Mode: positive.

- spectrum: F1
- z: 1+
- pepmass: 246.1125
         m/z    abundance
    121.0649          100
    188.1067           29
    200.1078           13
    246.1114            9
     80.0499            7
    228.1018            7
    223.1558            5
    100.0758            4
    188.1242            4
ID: Composition C14H16NO3+; not identified further. Estimated probability 1.00. Retention 3.1 min.
Peak formulas, by exact mass: 80.0499: C5H6N+ | 100.0758: C5H10NO+ | 121.0649: C8H9O+ | 188.1067: C12H14NO+ loss of C2H2O2 | 200.1078: C13H14NO+ loss of CH2O2 | 228.1018: C14H14NO2+ loss of H2O | 246.1114: C14H16NO3+ (precursor)

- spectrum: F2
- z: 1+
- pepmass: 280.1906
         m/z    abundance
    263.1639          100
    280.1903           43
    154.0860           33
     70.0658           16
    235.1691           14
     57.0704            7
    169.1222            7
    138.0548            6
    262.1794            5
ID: Composition C16H26NO3+; not identified further. Estimated probability 1.00. Retention 3.3 min.
Peak formulas, by exact mass: 57.0704: C4H9+ | 70.0658: C4H8N+ | 138.0548: C7H8NO2+ | 154.0860: C8H12NO2+ | 169.1222: C10H17O2+ | 235.1691: C15H23O2+ loss of CH3NO | 262.1794: C16H24NO2+ loss of H2O | 263.1639: C16H23O3+ loss of NH3 | 280.1903: C16H26NO3+ (precursor)

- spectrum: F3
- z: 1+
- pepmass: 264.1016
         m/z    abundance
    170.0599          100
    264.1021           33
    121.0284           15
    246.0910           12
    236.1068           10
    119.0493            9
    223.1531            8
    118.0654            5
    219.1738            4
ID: Likely formula C17H13NO2 ([M+H]+, ion C17H14NO2+). Estimated probability 0.94. Retention 4.0 min.
Peak formulas, by exact mass: 118.0654: C8H8N+ | 119.0493: C8H7O+ | 121.0284: C7H5O2+ | 170.0599: C11H8NO+ loss of C6H6O | 236.1068: C16H14NO+ loss of CO | 246.0910: C17H12NO+ loss of H2O | 264.1021: C17H14NO2+ (precursor)

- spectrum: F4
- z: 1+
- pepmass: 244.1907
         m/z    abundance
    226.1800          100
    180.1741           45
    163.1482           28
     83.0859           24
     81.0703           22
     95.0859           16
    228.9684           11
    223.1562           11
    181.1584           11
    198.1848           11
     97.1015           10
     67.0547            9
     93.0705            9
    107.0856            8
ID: Likely formula C13H25NO3 ([M+H]+, ion C13H26NO3+). Estimated probability 0.96. Retention 3.7 min.
Peak formulas, by exact mass: 67.0547: C5H7+ | 81.0703: C6H9+ | 83.0859: C6H11+ | 93.0705: C7H9+ | 95.0859: C7H11+ | 97.1015: C7H13+ | 107.0856: C8H11+ | 163.1482: C12H19+ loss of CH7NO3 | 180.1741: C12H22N+ loss of CH2O2 + H2O | 181.1584: C12H21O+ loss of CH5NO2 | 198.1848: C12H24NO+ loss of CH2O2 | 226.1800: C13H24NO2+ loss of H2O
Ranked candidates for C13H25NO3 [M+H]+: 13-amino-13-oxotridecanoic acid, NC(=O)CCCCCCCCCCCC(=O)O (in silico) 21% | other 79%

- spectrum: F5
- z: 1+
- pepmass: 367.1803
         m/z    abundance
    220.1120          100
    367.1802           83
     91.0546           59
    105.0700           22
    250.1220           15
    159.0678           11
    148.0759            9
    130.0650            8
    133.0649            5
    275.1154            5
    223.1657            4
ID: Formula only (level 4): C25H22N2O, [M+H]+. Retention 3.6 min.
Peak formulas, by exact mass: 91.0546: C7H7+ | 105.0700: C8H9+ | 130.0650: C9H8N+ | 133.0649: C9H9O+ | 148.0759: C9H10NO+ | 159.0678: C10H9NO+• | 220.1120: C16H14N+ | 250.1220: C17H16NO+ | 367.1802: C25H23N2O+ (precursor)

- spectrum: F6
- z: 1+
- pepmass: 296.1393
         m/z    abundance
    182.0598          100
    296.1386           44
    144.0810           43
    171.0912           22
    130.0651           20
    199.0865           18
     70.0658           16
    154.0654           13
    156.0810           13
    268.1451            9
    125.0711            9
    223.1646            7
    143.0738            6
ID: Likely formula C17H17N3O2 ([M+H]+, ion C17H18N3O2+). Estimated probability 0.98. Retention 3.3 min.
Peak formulas, by exact mass: 70.0658: C4H8N+ | 125.0711: C6H9N2O+ | 130.0651: C9H8N+ | 144.0810: C10H10N+ | 154.0654: C11H8N+ | 156.0810: C11H10N+ | 171.0912: C11H11N2+ | 182.0598: C12H8NO+ | 199.0865: C12H11N2O+ loss of C5H7NO | 268.1451: C16H18N3O+ loss of CO | 296.1386: C17H18N3O2+ (precursor)
Ranked candidates for C17H17N3O2 [M+H]+: O=C1C2Cc3c([nH]c4ccccc34)CN2C(=O)C2CCCN12 48% | Cc1[nH]c2ccccc2c1C=C1NC(=O)C2CCCN2C1=O 5% | O=C1C2Cc3c([nH]c4ccccc34)CN2C(=O)CN1C1CC1 4% | other 43%

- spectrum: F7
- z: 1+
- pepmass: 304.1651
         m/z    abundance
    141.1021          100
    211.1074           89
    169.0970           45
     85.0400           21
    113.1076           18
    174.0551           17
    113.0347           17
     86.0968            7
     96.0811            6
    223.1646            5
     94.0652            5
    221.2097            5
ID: Likely formula C16H21N3O3 ([M+H]+, ion C16H22N3O3+). Estimated probability 0.98. Retention 3.0 min.
Peak formulas, by exact mass: 85.0400: C3H5N2O+ | 86.0968: C5H12N+ | 94.0652: C6H8N+ | 96.0811: C6H10N+ | 113.0347: C4H5N2O2+ | 113.1076: C6H13N2+ | 141.1021: C7H13N2O+ | 169.0970: C8H13N2O2+ | 174.0551: C10H8NO2+ | 211.1074: C10H15N2O3+ loss of C6H7N
Ranked candidates for C16H21N3O3 [M+H]+: CC(C)CC1NC(=O)C(CC(=O)Nc2ccccc2)NC1=O (in silico) 16% | other 84%

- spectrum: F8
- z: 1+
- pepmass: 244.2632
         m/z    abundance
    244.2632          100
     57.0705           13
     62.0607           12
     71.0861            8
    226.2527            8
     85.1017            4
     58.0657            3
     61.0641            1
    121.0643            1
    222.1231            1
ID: Likely formula C15H33NO ([M+H]+, ion C15H34NO+). Estimated probability 0.96. Retention 4.1 min.
Peak formulas, by exact mass: 57.0705: C4H9+ | 58.0657: C3H8N+ | 61.0641: C3H9O+ | 62.0607: C2H8NO+ | 71.0861: C5H11+ | 85.1017: C6H13+ | 226.2527: C15H32N+ loss of H2O | 244.2632: C15H34NO+ (precursor)
Ranked candidates for C15H33NO [M+H]+: 2-(tridecan-2-ylamino)ethanol, CCCCCCCCCCCC(C)NCCO 15% | other 85%

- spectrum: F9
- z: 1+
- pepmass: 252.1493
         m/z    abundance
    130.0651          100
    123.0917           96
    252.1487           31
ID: Likely formula C16H17N3 ([M+H]+, ion C16H18N3+). Estimated probability 0.99. Retention 3.9 min.
Peak formulas, by exact mass: 123.0917: C7H11N2+ | 130.0651: C9H8N+ | 252.1487: C16H18N3+ (precursor)

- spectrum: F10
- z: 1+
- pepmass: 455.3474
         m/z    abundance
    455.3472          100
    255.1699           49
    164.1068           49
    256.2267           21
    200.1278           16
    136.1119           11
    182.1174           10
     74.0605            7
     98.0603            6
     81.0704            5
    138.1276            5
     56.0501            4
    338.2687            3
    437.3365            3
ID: Composition C25H47N2O5+; not identified further. Estimated probability 0.98. Retention 3.9 min.
Peak formulas, by exact mass: 56.0501: C3H6N+ | 74.0605: C3H8NO+ | 81.0704: C6H9+ | 98.0603: C5H8NO+ | 136.1119: C9H14N+ | 138.1276: C9H16N+ | 164.1068: C10H14NO+ | 182.1174: C10H16NO2+ | 200.1278: C10H18NO3+ | 255.1699: C13H23N2O3+ | 256.2267: C15H30NO2+ | 338.2687: C20H36NO3+ | 437.3365: C25H45N2O4+ loss of H2O | 455.3472: C25H47N2O5+ (precursor)

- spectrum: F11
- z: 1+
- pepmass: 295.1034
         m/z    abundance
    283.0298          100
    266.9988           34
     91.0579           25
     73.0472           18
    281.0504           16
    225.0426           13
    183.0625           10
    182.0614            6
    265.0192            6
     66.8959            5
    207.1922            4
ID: Unknown. Retention 3.2 min.

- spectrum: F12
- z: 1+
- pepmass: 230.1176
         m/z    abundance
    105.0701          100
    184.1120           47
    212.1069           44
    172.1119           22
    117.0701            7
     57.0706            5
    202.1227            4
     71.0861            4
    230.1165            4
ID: Likely formula C14H15NO2 ([M+H]+, ion C14H16NO2+). Estimated probability 0.99. Retention 3.6 min.
Peak formulas, by exact mass: 57.0706: C4H9+ | 71.0861: C5H11+ | 105.0701: C8H9+ | 117.0701: C9H9+ | 172.1119: C12H14N+ loss of C2H2O2 | 184.1120: C13H14N+ loss of CH2O2 | 202.1227: C13H16NO+ loss of CO | 212.1069: C14H14NO+ loss of H2O | 230.1165: C14H16NO2+ (precursor)
Ranked candidates for C14H15NO2 [M+H]+: Ganodine, O=Cc1ccc(CO)n1CCc1ccccc1 30% | O=C(CO)c1cccn1CCc1ccccc1 (in silico) 6% | other 64%

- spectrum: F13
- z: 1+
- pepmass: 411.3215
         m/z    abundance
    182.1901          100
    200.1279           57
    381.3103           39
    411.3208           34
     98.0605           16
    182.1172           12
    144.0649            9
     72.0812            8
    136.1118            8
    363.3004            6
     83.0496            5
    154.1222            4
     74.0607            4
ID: Composition C23H43N2O4+; not identified further. Estimated probability 0.97. Retention 4.2 min.
Peak formulas, by exact mass: 72.0812: C4H10N+ | 74.0607: C3H8NO+ | 83.0496: C5H7O+ | 98.0605: C5H8NO+ | 136.1118: C9H14N+ | 144.0649: C6H10NO3+ | 154.1222: C9H16NO+ | 182.1172: C10H16NO2+ | 182.1901: C12H24N+ | 200.1279: C10H18NO3+ | 363.3004: C22H39N2O2+ loss of CH4O2 | 381.3103: C22H41N2O3+ loss of CH2O | 411.3208: C23H43N2O4+ (precursor)

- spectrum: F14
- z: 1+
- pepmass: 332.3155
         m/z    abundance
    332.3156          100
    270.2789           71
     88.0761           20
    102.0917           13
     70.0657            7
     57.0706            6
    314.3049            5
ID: Likely formula C19H41NO3 ([M+H]+, ion C19H42NO3+). Estimated probability 0.91. Retention 4.2 min.
Peak formulas, by exact mass: 57.0706: C4H9+ | 70.0657: C4H8N+ | 88.0761: C4H10NO+ | 102.0917: C5H12NO+ | 270.2789: C17H36NO+ loss of C2H6O2 | 314.3049: C19H40NO2+ loss of H2O | 332.3156: C19H42NO3+ (precursor)
Ranked candidates for C19H41NO3 [M+H]+: CCCCCCCCCCCCCN(CCO)CCOCCO (in silico) 20% | other 80%

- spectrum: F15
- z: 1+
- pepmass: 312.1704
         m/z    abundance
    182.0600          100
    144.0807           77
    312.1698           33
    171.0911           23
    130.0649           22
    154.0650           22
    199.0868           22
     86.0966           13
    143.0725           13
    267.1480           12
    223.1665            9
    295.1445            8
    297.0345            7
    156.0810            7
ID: Composition C18H22N3O2+; not identified further. Estimated probability 1.00. Retention 3.8 min.
Peak formulas, by exact mass: 86.0966: C5H12N+ | 130.0649: C9H8N+ | 143.0725: C10H9N+• | 144.0807: C10H10N+ | 154.0650: C11H8N+ | 156.0810: C11H10N+ | 171.0911: C11H11N2+ | 182.0600: C12H8NO+ | 199.0868: C12H11N2O+ | 295.1445: C18H19N2O2+ loss of NH3 | 312.1698: C18H22N3O2+ (precursor)

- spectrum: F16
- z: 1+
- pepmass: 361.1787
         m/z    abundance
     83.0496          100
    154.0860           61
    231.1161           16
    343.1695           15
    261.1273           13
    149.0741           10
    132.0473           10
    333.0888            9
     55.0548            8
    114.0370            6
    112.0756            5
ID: Likely formula C16H28N2O5S ([M+H]+, ion C16H29N2O5S+). Estimated probability 0.99. Retention 2.9 min.
Peak formulas, by exact mass: 55.0548: C4H7+ | 83.0496: C5H7O+ | 112.0756: C6H10NO+ | 114.0370: C5H8NS+ | 132.0473: C5H10NOS+ | 149.0741: C5H13N2OS+ | 154.0860: C8H12NO2+ | 231.1161: C10H19N2O2S+ | 261.1273: C11H21N2O3S+ | 343.1695: C16H27N2O4S+ loss of H2O

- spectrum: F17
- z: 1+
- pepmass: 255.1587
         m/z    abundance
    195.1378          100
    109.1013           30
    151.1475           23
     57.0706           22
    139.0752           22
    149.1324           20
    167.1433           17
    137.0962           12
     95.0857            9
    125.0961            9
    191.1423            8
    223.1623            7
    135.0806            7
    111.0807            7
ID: Likely formula C14H22O4 ([M+H]+, ion C14H23O4+). Estimated probability 0.90. Retention 4.1 min.
Peak formulas, by exact mass: 57.0706: C4H9+ | 95.0857: C7H11+ | 109.1013: C8H13+ | 111.0807: C7H11O+ | 125.0961: C8H13O+ | 135.0806: C9H11O+ | 137.0962: C9H13O+ | 139.0752: C8H11O2+ | 149.1324: C11H17+ | 151.1475: C11H19+ | 167.1433: C11H19O+ loss of C3H4O3 | 191.1423: C13H19O+ loss of CH2O2 + H2O | 195.1378: C12H19O2+ loss of C2H4O2

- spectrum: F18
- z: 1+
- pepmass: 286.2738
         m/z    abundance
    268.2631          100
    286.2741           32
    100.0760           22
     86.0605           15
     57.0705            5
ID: Likely formula C17H35NO2 ([M+H]+, ion C17H36NO2+). Estimated probability 0.90. Retention 4.2 min.
Peak formulas, by exact mass: 57.0705: C4H9+ | 86.0605: C4H8NO+ | 100.0760: C5H10NO+ | 268.2631: C17H34NO+ loss of H2O | 286.2741: C17H36NO2+ (precursor)

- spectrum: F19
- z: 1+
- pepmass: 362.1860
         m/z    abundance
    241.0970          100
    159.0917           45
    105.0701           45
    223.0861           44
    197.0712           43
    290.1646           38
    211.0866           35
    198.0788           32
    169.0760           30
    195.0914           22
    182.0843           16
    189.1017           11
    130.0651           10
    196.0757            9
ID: Ion formula probably C22H24N3O2+. Estimated probability 0.67. Retention 3.4 min.
Peak formulas, by exact mass: 105.0701: C8H9+ | 130.0651: C9H8N+ | 159.0917: C10H11N2+ | 169.0760: C11H9N2+ | 182.0843: C12H10N2+• | 189.1017: C11H13N2O+ | 195.0914: C13H11N2+ | 196.0757: C13H10NO+ | 197.0712: C12H9N2O+ | 198.0788: C12H10N2O+• | 211.0866: C13H11N2O+ | 223.0861: C14H11N2O+ | 241.0970: C14H13N2O2+ | 290.1646: C19H20N3+ loss of C3H4O2

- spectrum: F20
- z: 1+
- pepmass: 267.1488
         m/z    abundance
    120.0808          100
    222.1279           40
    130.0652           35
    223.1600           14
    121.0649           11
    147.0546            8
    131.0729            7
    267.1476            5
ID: Composition C17H19N2O+; not identified further. Estimated probability 0.99. Retention 3.2 min.
Peak formulas, by exact mass: 120.0808: C8H10N+ | 121.0649: C8H9O+ | 130.0652: C9H8N+ | 147.0546: C8H7N2O+ | 222.1279: C16H16N+ loss of CH3NO | 267.1476: C17H19N2O+ (precursor)

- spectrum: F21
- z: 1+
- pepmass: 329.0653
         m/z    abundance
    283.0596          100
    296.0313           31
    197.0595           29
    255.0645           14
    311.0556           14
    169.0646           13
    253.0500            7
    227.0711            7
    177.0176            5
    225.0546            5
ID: Likely formula C17H12O7 ([M+H]+, ion C17H13O7+). Estimated probability 0.96. Retention 3.8 min.
Peak formulas, by exact mass: 169.0646: C12H9O+ | 177.0176: C9H5O4+ | 197.0595: C13H9O2+ | 225.0546: C14H9O3+ | 227.0711: C14H11O3+ | 253.0500: C15H9O4+ loss of C2H4O3 | 255.0645: C15H11O4+ loss of C2H2O3 | 283.0596: C16H11O5+ loss of CH2O2 | 311.0556: C17H11O6+ loss of H2O

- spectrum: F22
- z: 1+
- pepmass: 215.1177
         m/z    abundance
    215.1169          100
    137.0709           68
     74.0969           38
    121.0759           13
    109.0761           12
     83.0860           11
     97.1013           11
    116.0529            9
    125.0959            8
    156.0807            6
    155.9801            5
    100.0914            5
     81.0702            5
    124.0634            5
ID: Likely formula C13H14N2O ([M+H]+, ion C13H15N2O+). Estimated probability 0.74. Retention 3.0 min.
Peak formulas, by exact mass: 81.0702: C6H9+ | 83.0860: C6H11+ | 109.0761: C6H9N2+ | 121.0759: C7H9N2+ loss of C6H6O | 137.0709: C7H9N2O+ loss of C6H6 | 156.0807: C11H10N+ loss of C2H5NO | 215.1169: C13H15N2O+ (precursor)

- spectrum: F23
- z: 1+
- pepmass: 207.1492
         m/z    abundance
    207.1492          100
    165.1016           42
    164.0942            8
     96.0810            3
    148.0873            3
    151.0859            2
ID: Composition C12H19N2O+; not identified further. Estimated probability 0.99. Retention 3.3 min.
Peak formulas, by exact mass: 96.0810: C6H10N+ | 151.0859: C8H11N2O+ loss of C4H8 | 164.0942: C9H12N2O+• | 165.1016: C9H13N2O+ loss of C3H6 | 207.1492: C12H19N2O+ (precursor)

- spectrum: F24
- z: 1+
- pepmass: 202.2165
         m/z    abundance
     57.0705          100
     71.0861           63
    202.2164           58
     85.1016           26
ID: Composition C12H28NO+; not identified further. Estimated probability 1.00. Retention 4.1 min.
Peak formulas, by exact mass: 57.0705: C4H9+ | 71.0861: C5H11+ | 85.1016: C6H13+ | 202.2164: C12H28NO+ (precursor)

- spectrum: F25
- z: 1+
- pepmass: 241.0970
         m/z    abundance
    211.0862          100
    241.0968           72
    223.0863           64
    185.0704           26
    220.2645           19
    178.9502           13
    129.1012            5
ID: Likely formula C14H12N2O2 ([M+H]+, ion C14H13N2O2+). Estimated probability 0.98. Retention 3.2 min.
Peak formulas, by exact mass: 185.0704: C11H9N2O+ loss of C3H4O | 211.0862: C13H11N2O+ loss of CH2O | 223.0863: C14H11N2O+ loss of H2O | 241.0968: C14H13N2O2+ (precursor)
Ranked candidates for C14H12N2O2 [M+H]+: 3-hydroxy-1-(9H-pyrido[3,4-b]indol-1-yl)propan-1-one, O=C(CCO)c1nccc2c1[nH]c1ccccc12 (in silico) 21% | other 79%

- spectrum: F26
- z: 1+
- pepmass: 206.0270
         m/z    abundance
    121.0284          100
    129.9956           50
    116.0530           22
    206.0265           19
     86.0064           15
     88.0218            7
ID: Likely formula C10H7NO2S ([M+H]+, ion C10H8NO2S+). Estimated probability 0.98. Retention 3.2 min.
Peak formulas, by exact mass: 86.0064: C3H4NS+ | 121.0284: C7H5O2+ loss of C3H3NS | 129.9956: C4H4NO2S+ loss of C6H4 | 206.0265: C10H8NO2S+ (precursor)
Ranked candidates for C10H7NO2S [M+H]+: (4-hydroxyphenyl)-(1,3-thiazol-2-yl)methanone, O=C(c1ccc(O)cc1)c1nccs1 44% | (2-hydroxyphenyl)-(1,3-thiazol-2-yl)methanone, O=C(c1nccs1)c1ccccc1O 32% | other 24%

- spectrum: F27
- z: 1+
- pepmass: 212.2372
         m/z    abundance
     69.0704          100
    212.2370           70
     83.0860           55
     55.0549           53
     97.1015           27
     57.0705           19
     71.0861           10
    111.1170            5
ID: Composition C14H30N+; not identified further. Estimated probability 1.00. Retention 4.1 min.
Peak formulas, by exact mass: 55.0549: C4H7+ | 57.0705: C4H9+ | 69.0704: C5H9+ | 71.0861: C5H11+ | 83.0860: C6H11+ | 97.1015: C7H13+ | 111.1170: C8H15+ | 212.2370: C14H30N+ (precursor)

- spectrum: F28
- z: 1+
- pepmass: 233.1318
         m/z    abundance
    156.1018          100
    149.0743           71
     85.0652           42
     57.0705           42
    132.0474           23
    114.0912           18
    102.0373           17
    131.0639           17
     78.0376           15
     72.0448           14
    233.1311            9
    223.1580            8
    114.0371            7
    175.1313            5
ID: Likely formula C10H20N2O2S ([M+H]+, ion C10H21N2O2S+). Estimated probability 0.98. Retention 3.1 min.
Peak formulas, by exact mass: 57.0705: C4H9+ | 72.0448: C3H6NO+ | 78.0376: C2H8NS+ | 85.0652: C5H9O+ | 102.0373: C4H8NS+ | 114.0371: C5H8NS+ | 114.0912: C6H12NO+ | 131.0639: C5H11N2S+ | 132.0474: C5H10NOS+ | 149.0743: C5H13N2OS+ loss of C5H8O | 156.1018: C8H14NO2+ loss of C2H7NS | 233.1311: C10H21N2O2S+ (precursor)
Ranked candidates for C10H20N2O2S [M+H]+: CCC(C)C(=O)NCCC(=O)NCCS (in silico) 15% | other 85%

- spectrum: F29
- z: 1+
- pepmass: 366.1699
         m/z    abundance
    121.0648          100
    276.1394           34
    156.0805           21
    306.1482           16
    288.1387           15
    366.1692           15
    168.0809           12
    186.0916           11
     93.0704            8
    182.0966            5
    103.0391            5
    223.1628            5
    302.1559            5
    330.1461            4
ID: Composition C22H24NO4+; not identified further. Estimated probability 0.95. Retention 3.8 min.
Peak formulas, by exact mass: 93.0704: C7H9+ | 103.0391: C4H7O3+ | 121.0648: C8H9O+ | 156.0805: C11H10N+ | 168.0809: C12H10N+ | 182.0966: C13H12N+ | 186.0916: C12H12NO+ | 276.1394: C19H18NO+ loss of C3H6O3 | 288.1387: C20H18NO+ loss of C2H6O3 | 306.1482: C20H20NO2+ loss of C2H4O2 | 366.1692: C22H24NO4+ (precursor)

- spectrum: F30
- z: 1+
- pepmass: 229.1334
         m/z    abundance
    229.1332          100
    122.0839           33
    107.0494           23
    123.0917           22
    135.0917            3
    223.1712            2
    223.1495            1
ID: Likely formula C14H16N2O ([M+H]+, ion C14H17N2O+). Estimated probability 0.99. Retention 2.9 min.
Peak formulas, by exact mass: 107.0494: C7H7O+ | 122.0839: C7H10N2+• | 123.0917: C7H11N2+ | 135.0917: C8H11N2+ loss of C6H6O | 229.1332: C14H17N2O+ (precursor)

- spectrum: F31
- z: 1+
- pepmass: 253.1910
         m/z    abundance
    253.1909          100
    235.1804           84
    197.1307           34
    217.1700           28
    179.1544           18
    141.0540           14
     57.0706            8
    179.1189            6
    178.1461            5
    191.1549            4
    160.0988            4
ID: Likely formula C14H24N2O2 ([M+H]+, ion C14H25N2O2+). Likely class: Benzene and substituted derivatives. Estimated probability 0.92. Retention 3.1 min.
Peak formulas, by exact mass: 57.0706: C4H9+ | 179.1189: C10H15N2O+ loss of C4H10O | 179.1544: C11H19N2+ loss of C3H6O2 | 191.1549: C12H19N2+ loss of C2H6O2 | 217.1700: C14H21N2+ loss of 2 H2O | 235.1804: C14H23N2O+ loss of H2O | 253.1909: C14H25N2O2+ (precursor)

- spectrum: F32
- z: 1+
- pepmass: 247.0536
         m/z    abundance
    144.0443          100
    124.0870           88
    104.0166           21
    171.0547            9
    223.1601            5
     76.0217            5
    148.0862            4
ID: No confident match or formula. Retention 3.1 min.

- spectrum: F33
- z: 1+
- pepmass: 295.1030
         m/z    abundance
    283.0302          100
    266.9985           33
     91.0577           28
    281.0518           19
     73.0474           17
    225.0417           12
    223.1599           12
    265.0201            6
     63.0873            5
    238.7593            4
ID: Unassigned. Retention 3.1 min.

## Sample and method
Organism: Pseudomonas donghuensis
Instrument: Q Exactive HF
Strain: SVBP6
Genotype: wild type
Project: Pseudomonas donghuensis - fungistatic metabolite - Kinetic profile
